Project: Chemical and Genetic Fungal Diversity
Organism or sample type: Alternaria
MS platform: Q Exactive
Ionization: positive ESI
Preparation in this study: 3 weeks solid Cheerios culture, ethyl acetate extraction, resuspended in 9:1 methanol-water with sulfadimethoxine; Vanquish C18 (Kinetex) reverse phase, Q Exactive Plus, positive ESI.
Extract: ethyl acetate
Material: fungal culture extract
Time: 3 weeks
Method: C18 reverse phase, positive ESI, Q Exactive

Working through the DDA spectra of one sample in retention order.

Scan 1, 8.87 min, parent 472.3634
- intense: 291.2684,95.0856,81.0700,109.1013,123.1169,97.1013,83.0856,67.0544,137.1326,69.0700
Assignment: Likely formula C26H46O6 ([M+NH4]+, ion C26H50NO6+).
Peak assignments: 291.2684 C20H35O+; 137.1326 C10H17+; 123.1169 C9H15+; 109.1013 C8H13+; 97.1013 C7H13+; 95.0856 C7H11+; 83.0856 C6H11+; 81.0700 C6H9+; 69.0700 C5H9+; 67.0544 C5H7+

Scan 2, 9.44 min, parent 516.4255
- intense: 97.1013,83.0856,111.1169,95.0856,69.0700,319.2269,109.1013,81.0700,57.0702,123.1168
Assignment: Likely formula C29H54O6 ([M+NH4]+, ion C29H58NO6+).
Peak assignments: 123.1168 C9H15+; 111.1169 C8H15+; 109.1013 C8H13+; 97.1013 C7H13+; 95.0856 C7H11+; 83.0856 C6H11+; 81.0700 C6H9+; 69.0700 C5H9+; 57.0702 C4H9+

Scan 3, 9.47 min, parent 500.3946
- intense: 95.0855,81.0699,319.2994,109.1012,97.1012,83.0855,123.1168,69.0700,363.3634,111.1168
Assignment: Likely formula C28H50O6 ([M+NH4]+, ion C28H54NO6+).
Peak assignments: 363.3634 C25H47O+; 319.2994 C22H39O+; 123.1168 C9H15+; 111.1168 C8H15+; 109.1012 C8H13+; 97.1012 C7H13+; 95.0855 C7H11+; 83.0855 C6H11+; 81.0699 C6H9+; 69.0700 C5H9+

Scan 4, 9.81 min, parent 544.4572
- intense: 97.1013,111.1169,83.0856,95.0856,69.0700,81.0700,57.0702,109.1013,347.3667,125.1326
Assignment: Likely formula C31H58O6 ([M+NH4]+, ion C31H62NO6+).
Peak assignments: 347.3667 C25H47+; 125.1326 C9H17+; 111.1169 C8H15+; 109.1013 C8H13+; 97.1013 C7H13+; 95.0856 C7H11+; 83.0856 C6H11+; 81.0700 C6H9+; 69.0700 C5H9+; 57.0702 C4H9+
